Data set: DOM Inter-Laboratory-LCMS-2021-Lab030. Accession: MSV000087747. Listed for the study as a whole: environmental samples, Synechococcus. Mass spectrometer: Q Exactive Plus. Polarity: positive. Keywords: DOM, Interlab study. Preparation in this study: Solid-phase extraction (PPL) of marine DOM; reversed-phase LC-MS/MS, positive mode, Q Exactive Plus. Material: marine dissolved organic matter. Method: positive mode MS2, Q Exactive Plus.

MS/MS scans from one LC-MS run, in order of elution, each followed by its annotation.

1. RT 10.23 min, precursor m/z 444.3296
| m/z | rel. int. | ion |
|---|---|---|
| 57.0699 | 10 | C4H9+ |
| 67.0540 | 11 | C5H7+ |
| 69.0695 | 15 | C5H9+ |
| 81.0695 | 28 | C6H9+ |
| 83.0849 | 14 | C6H11+ |
| 85.0643 | 11 | C5H9O+ |
| 93.0693 | 15 | C7H9+ |
| 95.0850 | 34 | C7H11+ |
| 97.0643 | 10 | C6H9O+ |
| 97.1005 | 11 | C7H13+ |
| 107.0849 | 20 | C8H11+ |
| 109.1006 | 30 | C8H13+ |
| 111.0434 | 12 | C6H7O2+ |
| 119.0850 | 14 | C9H11+ |
| 121.1004 | 31 | C9H13+ |
| 123.1161 | 18 | C9H15+ |
| 125.0954 | 16 | C8H13O+ |
| 133.1003 | 18 | C10H13+ |
| 135.1160 | 19 | C10H15+ |
| 137.0957 | 12 | C9H13O+ |
| 143.0698 | 12 | C7H11O3+ |
| 147.1160 | 11 | C11H15+ |
| 149.1319 | 17 | C11H17+ |
| 151.1107 | 11 | C10H15O+ |
| 165.0905 | 11 | C10H13O2+ |
| 270.2775 | 14 | C17H36NO+ |
| 317.2456 | 40 | C21H33O2+ |
| 327.2285 | 12 |  |
| 331.2617 | 12 | C22H35O2+ |
| 345.2408 | 26 | C22H33O3+ loss of C2H13NO3 |
| 349.2712 | 17 | C22H37O3+ loss of C2H9NO3 |
| 359.2552 | 14 | C23H35O3+ loss of CH11NO3 |
| 363.2509 | 100 | C22H35O4+ loss of C2H11NO2 |
| 377.2669 | 20 | C23H37O4+ loss of CH9NO2 |
| 395.2792 | 29 |  |
| 444.3305 | 35 | C24H46NO6+ precursor |
Annotation: Likely formula C24H42O6 ([M+NH4]+, ion C24H46NO6+).

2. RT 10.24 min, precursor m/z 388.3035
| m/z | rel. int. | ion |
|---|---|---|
| 67.0541 | 12 | C5H7+ |
| 69.0696 | 18 | C5H9+ |
| 81.0695 | 38 | C6H9+ |
| 83.0850 | 25 | C6H11+ |
| 93.0695 | 14 | C7H9+ |
| 95.0849 | 48 | C7H11+ |
| 97.0646 | 12 | C6H9O+ |
| 97.1009 | 12 | C7H13+ |
| 105.0697 | 11 | C8H9+ |
| 107.0851 | 14 | C8H11+ |
| 109.1006 | 39 | C8H13+ |
| 111.0437 | 13 | C6H7O2+ |
| 111.0802 | 12 | C7H11O+ |
| 113.0592 | 11 | C6H9O2+ |
| 119.0854 | 13 | C9H11+ |
| 121.1005 | 19 | C9H13+ |
| 123.1157 | 19 | C9H15+ |
| 133.1003 | 15 | C10H13+ |
| 135.1161 | 19 | C10H15+ |
| 137.0957 | 10 | C9H13O+ |
| 137.1323 | 13 | C10H17+ |
| 149.1324 | 14 | C11H17+ |
| 155.1062 | 13 | C9H15O2+ |
| 161.1318 | 11 | C12H17+ |
| 163.1476 | 10 | C12H19+ |
| 167.0550 | 11 |  |
| 223.0626 | 24 |  |
| 225.0416 | 24 |  |
| 279.1953 | 12 |  |
| 293.2457 | 47 | C19H33O2+ loss of C2H9NO3 |
| 299.0601 | 19 |  |
| 303.2304 | 39 | C20H31O2+ loss of CH11NO3 |
| 307.2268 | 14 |  |
| 321.2405 | 100 | C20H33O3+ loss of CH9NO2 |
| 339.2511 | 70 | C20H35O4+ loss of CH7NO |
| 353.2694 | 16 |  |
Annotation: Likely formula C21H38O5 ([M+NH4]+, ion C21H42NO5+).

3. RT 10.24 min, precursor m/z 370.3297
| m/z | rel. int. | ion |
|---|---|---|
| 57.0698 | 21 | C4H9+ |
| 67.0540 | 43 | C5H7+ |
| 69.0696 | 32 | C5H9+ |
| 71.0851 | 18 | C5H11+ |
| 72.9458 | 13 |  |
| 73.0463 | 13 |  |
| 81.0695 | 88 | C6H9+ |
| 83.0851 | 39 | C6H11+ |
| 91.0578 | 13 |  |
| 93.0694 | 21 | C7H9+ |
| 95.0849 | 100 | C7H11+ |
| 97.1007 | 25 | C7H13+ |
| 105.0693 | 13 | C8H9+ |
| 107.0848 | 27 | C8H11+ |
| 109.1006 | 55 | C8H13+ |
| 119.0850 | 16 | C9H11+ |
| 121.1004 | 32 | C9H13+ |
| 123.1161 | 31 | C9H15+ |
| 133.1004 | 18 | C10H13+ |
| 135.1160 | 26 | C10H15+ |
| 137.1317 | 19 | C10H17+ |
| 147.1161 | 22 | C11H15+ |
| 149.1317 | 14 | C11H17+ |
| 161.1317 | 20 | C12H17+ |
| 163.1469 | 14 | C12H19+ |
| 214.1801 | 14 |  |
| 215.1798 | 13 |  |
| 233.1891 | 15 |  |
| 282.2204 | 13 |  |
| 285.0081 | 20 |  |
| 317.2822 | 42 | C22H37O+ loss of 2 H2O + NH3 |
| 328.2257 | 50 |  |
| 334.3099 | 15 |  |
| 335.2923 | 82 | C22H39O2+ loss of H2O + NH3 |
| 352.3198 | 29 | C22H42NO2+ loss of H2O |
| 355.0684 | 13 |  |
Annotation: Likely formula C22H43NO3 ([M+H]+, ion C22H44NO3+).

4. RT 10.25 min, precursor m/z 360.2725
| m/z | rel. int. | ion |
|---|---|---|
| 67.0537 | 2 |  |
| 69.0697 | 3 |  |
| 71.0488 | 2 |  |
| 81.0693 | 4 |  |
| 95.0849 | 11 | C7H11+ |
| 97.0639 | 3 |  |
| 97.1005 | 4 | C7H13+ |
| 101.0594 | 4 |  |
| 109.1007 | 5 | C8H13+ |
| 111.0432 | 10 | C6H7O2+ |
| 112.0463 | 3 |  |
| 113.0589 | 3 |  |
| 115.0750 | 3 |  |
| 119.0848 | 3 |  |
| 121.1006 | 4 | C9H13+ |
| 129.0536 | 3 |  |
| 133.1005 | 3 |  |
| 135.1159 | 3 |  |
| 137.0956 | 2 |  |
| 143.0694 | 4 |  |
| 149.1311 | 3 |  |
| 159.1160 | 3 |  |
| 171.1365 | 2 |  |
| 177.1252 | 2 |  |
| 181.1568 | 2 |  |
| 209.1894 | 17 | C14H25O+ |
| 215.1791 | 4 |  |
| 233.1898 | 3 |  |
| 243.1736 | 4 |  |
| 251.1991 | 22 | C16H27O2+ |
| 261.1834 | 17 | C17H25O2+ loss of C2H13NO3 |
| 265.2134 | 3 |  |
| 279.1938 | 83 | C17H27O3+ loss of C2H11NO2 |
| 283.2250 | 8 | C17H31O3+ loss of C2H7NO2 |
| 297.2045 | 100 | C17H29O4+ loss of C2H9NO |
| 311.2196 | 20 | C18H31O4+ loss of CH7NO |
Annotation: The ion is C19H38NO5+.

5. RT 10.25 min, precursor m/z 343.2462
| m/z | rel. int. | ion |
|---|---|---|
| 67.0539 | 15 | C5H7+ |
| 69.0696 | 22 | C5H9+ |
| 81.0695 | 40 | C6H9+ |
| 83.0850 | 24 | C6H11+ |
| 93.0693 | 15 | C7H9+ |
| 95.0850 | 48 | C7H11+ |
| 97.0642 | 13 | C6H9O+ |
| 97.1008 | 17 | C7H13+ |
| 105.0330 | 20 | C7H5O+ |
| 107.0850 | 25 | C8H11+ |
| 109.1006 | 33 | C8H13+ |
| 113.0590 | 19 | C6H9O2+ |
| 119.0848 | 15 | C9H11+ |
| 121.1005 | 28 | C9H13+ |
| 123.1161 | 21 | C9H15+ |
| 131.0851 | 13 | C10H11+ |
| 133.1005 | 20 | C10H13+ |
| 135.1159 | 22 | C10H15+ |
| 145.1004 | 14 | C11H13+ |
| 147.1159 | 18 | C11H15+ |
| 149.0948 | 12 | C10H13O+ |
| 149.1316 | 11 | C11H17+ |
| 159.1156 | 13 | C12H15+ |
| 181.0636 | 17 |  |
| 209.1889 | 34 | C14H25O+ |
| 240.2307 | 17 |  |
| 243.1736 | 12 | C17H23O+ |
| 251.1994 | 38 | C16H27O2+ loss of C3H8O3 |
| 261.1835 | 39 | C17H25O2+ loss of C2H10O3 |
| 275.1992 | 21 | C18H27O2+ loss of CH8O3 |
| 279.1939 | 100 | C17H27O3+ loss of C2H8O2 |
| 283.1677 | 12 |  |
| 293.2096 | 35 | C18H29O3+ loss of CH6O2 |
| 293.2456 | 20 |  |
| 297.2047 | 89 | C17H29O4+ loss of C2H6O |
| 311.1658 | 13 |  |
Annotation: Likely formula C19H34O5 ([M+H]+, ion C19H35O5+).
